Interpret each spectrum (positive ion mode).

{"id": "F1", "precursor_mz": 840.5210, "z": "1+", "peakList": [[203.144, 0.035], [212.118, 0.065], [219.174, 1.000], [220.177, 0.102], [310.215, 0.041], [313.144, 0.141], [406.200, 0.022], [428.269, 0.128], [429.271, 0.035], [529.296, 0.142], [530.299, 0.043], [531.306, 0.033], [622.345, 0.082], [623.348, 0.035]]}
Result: No annotation. Eluted at 55.1 min.

{"id": "F2", "precursor_mz": 628.4998, "z": "1+", "peakList": [[57.071, 0.098, "C4H9+"], [71.086, 0.116, "C5H11+"], [73.065, 0.040, "C4H9O+"], [81.070, 0.046], [83.086, 0.036, "C6H11+"], [85.102, 0.071, "C6H13+"], [87.045, 0.064, "C4H7O2+"], [89.060, 1.000, "C4H9O2+"], [90.063, 0.037], [123.117, 0.038], [133.086, 0.471, "C6H13O3+"], [177.112, 0.064, "C8H17O4+"], [219.174, 0.066], [368.352, 0.054]]}
Result: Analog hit: Polidocanol | CCCCCCCCCCCCOCCOCCOCCOCCOCCOCCOCCOCCOCCO | [M+NH4]+ | delta +28.0313 | +C2H4. 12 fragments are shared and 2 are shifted. Formula C32H66O10, [M+NH4]+. The scaffold is a hypothesis. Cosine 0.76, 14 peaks. Eluted at 55.1 min.

{"id": "F3", "precursor_mz": 611.4669, "z": "1+", "peakList": [[67.055, 0.725, "C5H7+"], [81.070, 0.978, "C6H9+"], [89.060, 0.508], [93.070, 0.625, "C7H9+"], [95.086, 1.000, "C7H11+"], [107.086, 0.592, "C8H11+"], [109.101, 0.637, "C8H13+"], [119.086, 0.611, "C9H11+"], [121.101, 0.565, "C9H13+"], [133.101, 0.619, "C10H13+"], [135.117, 0.566, "C10H15+"], [147.117, 0.718, "C11H15+"], [219.174, 0.533, "C15H23O+"], [259.205, 0.545, "C18H27O+"]]}
Result: The ion is C39H63O5+. Eluted at 55.2 min.

{"id": "F4", "precursor_mz": 455.3517, "z": "1+", "peakList": [[81.070, 0.130, "C6H9+"], [89.060, 0.198], [93.070, 0.114, "C7H9+"], [95.086, 0.161, "C7H11+"], [107.086, 0.077, "C8H11+"], [109.101, 0.093, "C8H13+"], [121.101, 0.147, "C9H13+"], [133.086, 0.096], [219.174, 1.000, "C15H23O+"], [220.178, 0.200], [227.200, 0.098, "C14H27O2+"], [256.263, 0.110], [311.189, 0.132], [313.204, 0.079]]}
Result: The ion is C30H47O3+. Eluted at 55.4 min.

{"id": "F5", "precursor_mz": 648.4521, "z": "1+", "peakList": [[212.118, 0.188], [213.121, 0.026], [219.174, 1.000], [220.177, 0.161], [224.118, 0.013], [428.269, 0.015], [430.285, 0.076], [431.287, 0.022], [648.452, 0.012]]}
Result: Not annotated. Eluted at 55.4 min.

{"id": "F6", "precursor_mz": 568.4570, "z": "1+", "peakList": [[62.061, 0.052, "C2H8NO+"], [81.070, 0.126, "C6H9+"], [89.060, 0.225], [95.086, 0.053, "C7H11+"], [102.092, 0.183, "C5H12NO+"], [123.117, 0.479, "C9H15+"], [124.120, 0.042], [133.086, 0.121], [219.174, 0.077, "C15H23O+"], [311.294, 0.286, "C20H39O2+"], [312.297, 0.072], [368.352, 1.000, "C23H46NO2+"], [369.355, 0.277], [394.367, 0.045, "C25H48NO2+"]]}
Result: Likely formula C33H61NO6 ([M+H]+, ion C33H62NO6+). Class: Fatty Acyls. Eluted at 55.5 min.
Candidates for C33H61NO6 [M+H]+, with the chance of each: 0.22 CCCCCCCCCCCCCCCCCC(=O)OCCN1C(C)(C)CC(OC(=O)CCC(=O)O)CC1(C)C (in silico) | 0.78 not listed

{"id": "F7", "precursor_mz": 177.1274, "z": "1+", "peakList": [[88.022, 0.083], [95.086, 0.083, "C7H11+ loss of C5H6O"], [107.086, 0.083, "C8H11+ loss of C4H6O"], [119.086, 0.244, "C9H11+ loss of C3H6O"], [121.101, 0.125, "C9H13+ loss of C3H4O"], [133.101, 0.070, "C10H13+ loss of C2H4O"], [135.080, 0.126, "C9H11O+ loss of C3H6"], [137.071, 0.125], [137.096, 0.242, "C9H13O+ loss of C3H4"], [149.132, 0.110, "C11H17+ loss of CO"], [155.975, 0.136], [161.060, 0.220], [161.096, 0.083, "C11H13O+ loss of CH4"], [177.127, 1.000, "C12H17O+ (precursor)"]]}
Result: The ion is C12H17O+. Eluted at 55.6 min.

{"id": "F8", "precursor_mz": 565.4036, "z": "1+", "peakList": [[81.070, 0.612, "C6H9+"], [89.060, 0.557], [93.070, 0.558, "C7H9+"], [95.086, 0.830, "C7H11+"], [105.070, 0.561, "C8H9+"], [107.086, 0.625, "C8H11+"], [109.101, 0.843, "C8H13+"], [119.086, 1.000, "C9H11+"], [121.101, 0.820, "C9H13+"], [133.101, 0.893, "C10H13+"], [135.117, 0.640, "C10H15+"], [145.101, 0.781, "C11H13+"], [219.174, 0.874, "C15H23O+"], [221.153, 0.646, "C14H21O2+"]]}
Result: The ion is C40H53O2+. Eluted at 55.7 min.

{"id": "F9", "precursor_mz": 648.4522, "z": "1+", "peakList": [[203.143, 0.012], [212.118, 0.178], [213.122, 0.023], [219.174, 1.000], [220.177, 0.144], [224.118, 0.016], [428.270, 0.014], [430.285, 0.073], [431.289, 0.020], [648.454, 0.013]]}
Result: Unknown. Eluted at 55.8 min.

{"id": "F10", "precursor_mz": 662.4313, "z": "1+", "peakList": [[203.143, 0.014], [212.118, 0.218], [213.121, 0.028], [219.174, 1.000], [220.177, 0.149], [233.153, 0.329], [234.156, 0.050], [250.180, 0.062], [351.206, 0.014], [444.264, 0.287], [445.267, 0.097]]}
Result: Not annotated. Eluted at 55.9 min.

{"id": "F11", "precursor_mz": 174.1278, "z": "1+", "peakList": [[98.984, 0.053], [105.070, 0.035, "C8H9+ loss of C4H7N"], [119.086, 0.093, "C9H11+ loss of C3H5N"], [131.085, 0.052, "C10H11+ loss of C2H5N"], [132.081, 0.122, "C9H10N+ loss of C3H6"], [133.065, 0.054], [133.101, 0.080, "C10H13+ loss of C2H3N"], [133.930, 0.088], [147.117, 0.039, "C11H15+ loss of HCN"], [151.940, 0.057], [159.104, 0.030, "C11H13N+•"], [172.112, 0.036], [172.169, 0.052], [174.127, 1.000, "C12H16N+ (precursor)"]]}
Result: The ion is C12H16N+. Eluted at 56.0 min.

{"id": "F12", "precursor_mz": 455.3521, "z": "1+", "peakList": [[57.071, 0.113, "C4H9+"], [81.070, 0.175, "C6H9+"], [89.060, 0.216], [93.070, 0.203, "C7H9+"], [95.086, 0.219, "C7H11+"], [105.070, 0.111, "C8H9+"], [107.086, 0.126, "C8H11+"], [109.101, 0.122, "C8H13+"], [121.101, 0.245, "C9H13+"], [133.086, 0.112], [200.201, 0.338], [219.174, 1.000, "C15H23O+"], [220.178, 0.225], [283.263, 0.278, "C18H35O2+"]]}
Result: The ion is C30H47O3+. Eluted at 56.1 min.

{"id": "F13", "precursor_mz": 477.3340, "z": "1+", "peakList": [[57.071, 0.038], [81.070, 0.050, "C6H9+"], [89.060, 0.083], [94.065, 0.071], [95.086, 0.053, "C7H11+"], [109.101, 0.041, "C8H13+"], [119.061, 0.115], [133.086, 0.032], [195.091, 0.225], [196.095, 0.042], [212.118, 1.000, "C13H17NaO+•"], [213.121, 0.250], [219.174, 0.035], [477.329, 0.178, "C30H46NaO3+ (precursor)"]]}
Result: The ion is C30H46NaO3+. Another ion of the same compound would help confirm this. Eluted at 56.1 min.

{"id": "F14", "precursor_mz": 270.2790, "z": "1+", "peakList": [[57.071, 0.015, "C4H9+"], [69.070, 0.008, "C5H9+"], [81.070, 0.009, "C6H9+"], [88.022, 0.026], [88.076, 0.012, "C4H10NO+"], [95.086, 0.009, "C7H11+"], [102.092, 0.033, "C5H12NO+"], [116.107, 0.015, "C6H14NO+"], [121.101, 0.008, "C9H13+"], [123.117, 0.009, "C9H15+"], [131.085, 0.009], [186.222, 0.040, "C12H28N+ loss of C5H8O"], [247.926, 0.020], [270.279, 1.000, "C17H36NO+ (precursor)"]]}
Result: Likely formula C17H35NO ([M+H]+, ion C17H36NO+). Class: Fatty Acyls. Eluted at 56.3 min.
Candidates for C17H35NO [M+H]+, with the chance of each: 0.17 Heptadecanamide, CCCCCCCCCCCCCCCCC(N)=O | 0.04 N-dodecylpentanamide, CCCCCCCCCCCCNC(=O)CCCC | 0.03 N-dodecyl-3-methylbutanamide, CCCCCCCCCCCCNC(=O)CC(C)C | 0.76 not listed

{"id": "F15", "precursor_mz": 417.3366, "z": "1+", "peakList": [[57.071, 0.737, "C4H9+"], [69.070, 0.547, "C5H9+"], [71.086, 0.794, "C5H11+"], [81.070, 0.683, "C6H9+"], [83.086, 0.359, "C6H11+"], [85.102, 0.377, "C6H13+"], [93.070, 0.472, "C7H9+"], [95.086, 1.000, "C7H11+"], [107.086, 0.454, "C8H11+"], [109.101, 0.668, "C8H13+"], [111.117, 0.337, "C8H15+"], [121.101, 0.444, "C9H13+"], [145.101, 0.362, "C11H13+"], [149.023, 0.328, "C8H5O3+"]]}
Result: The ion is C27H45O3+. Eluted at 56.5 min.
Candidates for C27H44O3 [M+H]+, with the chance of each: 0.06 Calcitriol, C=C1C(=CC=C2CCCC3(C)C2CCC3C(C)CCCC(C)(C)O)CC(O)CC1O | 0.05 CC(C)CCCC(C)C1CCC2C3COC(=O)C4CC(=O)CCC4(C)C3CCC12C | 0.04 C=C1CCC(O)C(O)C1=CC=C1CCCC2(C)C1CCC2C(C)CCCC(C)(C)O | 0.85 not listed

{"id": "F16", "precursor_mz": 611.4667, "z": "1+", "peakList": [[67.055, 0.626, "C5H7+"], [81.070, 0.920, "C6H9+"], [89.060, 0.509], [93.070, 0.583, "C7H9+"], [95.086, 1.000, "C7H11+"], [105.070, 0.475, "C8H9+"], [107.086, 0.498, "C8H11+"], [109.101, 0.631, "C8H13+"], [119.086, 0.543, "C9H11+"], [121.101, 0.734, "C9H13+"], [133.101, 0.651, "C10H13+"], [147.117, 0.674, "C11H15+"], [159.117, 0.547, "C12H15+"], [219.174, 0.668]]}
Result: Level 3: related to DG 36:6, with -H2 (-2.0157 Da). 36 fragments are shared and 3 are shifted. That gives C39H62O5 ([M+H]+). Most simply two fewer hydrogens (one more ring or double bond), position undetermined. Treat the relationship as a lead only. Eluted at 56.5 min.

{"id": "F17", "precursor_mz": 174.1278, "z": "1+", "peakList": [[55.055, 0.037, "C4H7+"], [81.070, 0.038, "C6H9+ loss of C6H7N"], [98.984, 0.056], [105.070, 0.043, "C8H9+ loss of C4H7N"], [119.086, 0.096, "C9H11+ loss of C3H5N"], [131.085, 0.052, "C10H11+ loss of C2H5N"], [132.081, 0.097, "C9H10N+ loss of C3H6"], [133.065, 0.048], [133.101, 0.095, "C10H13+ loss of C2H3N"], [133.930, 0.061], [147.117, 0.037, "C11H15+ loss of HCN"], [151.940, 0.049], [172.169, 0.058], [174.127, 1.000, "C12H16N+ (precursor)"]]}
Result: The ion is C12H16N+. Eluted at 56.6 min.

{"id": "F18", "precursor_mz": 478.3792, "z": "1+", "peakList": [[57.071, 0.028], [71.086, 0.028], [81.070, 0.030], [83.086, 0.023], [89.060, 0.061], [94.065, 0.048, "C6H8N+"], [95.086, 0.038], [109.101, 0.028], [119.060, 0.059, "C7H7N2+"], [195.092, 0.113, "C13H11N2+"], [212.118, 1.000, "C13H14N3+"], [213.121, 0.188], [342.315, 0.078], [478.386, 0.026]]}
Result: Likely formula C31H47N3O ([M+H]+, ion C31H48N3O+). Class: Benzene and substituted derivatives. Eluted at 56.6 min.
Candidates for C31H47N3O [M+H]+, with the chance of each: 0.20 CCCCCCCCCCCCCCCCCC(=O)NC(=Nc1ccccc1)Nc1ccccc1 (in silico) | 0.80 not listed

{"id": "F19", "precursor_mz": 349.2736, "z": "1+", "peakList": [[57.071, 0.114, "C4H9+"], [69.070, 0.124, "C5H9+"], [71.086, 0.098, "C5H11+"], [81.070, 0.113, "C6H9+"], [88.022, 0.220], [89.060, 0.269], [95.086, 0.136, "C7H11+"], [121.101, 0.098, "C9H13+"], [123.081, 0.356, "C8H11O+"], [179.143, 0.357, "C12H19O+"], [293.211, 0.507, "C18H29O3+ loss of C4H8"], [294.214, 0.114], [331.263, 0.114, "C22H35O2+ loss of H2O"], [349.273, 1.000, "C22H37O3+ (precursor)"]]}
Result: The ion is C22H37O3+. Eluted at 56.7 min.

{"id": "F20", "precursor_mz": 239.2368, "z": "1+", "peakList": [[57.071, 1.000, "C4H9+"], [67.055, 0.243, "C5H7+"], [71.086, 0.736, "C5H11+"], [81.070, 0.336, "C6H9+"], [83.086, 0.227, "C6H11+"], [85.102, 0.384, "C6H13+"], [89.060, 0.341], [94.065, 0.666], [95.086, 0.505, "C7H11+"], [109.101, 0.205, "C8H13+"], [119.060, 0.680], [122.060, 0.333], [195.091, 0.825], [223.086, 0.261]]}
Result: The ion is C16H31O+. Eluted at 56.7 min.

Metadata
Species: Nelumbo nucifera
Acquired on: Q Exactive
Study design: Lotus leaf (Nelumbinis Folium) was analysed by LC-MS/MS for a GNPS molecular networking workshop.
Method: Q Exactive
Material: leaf
Data set: Workshop molecular network
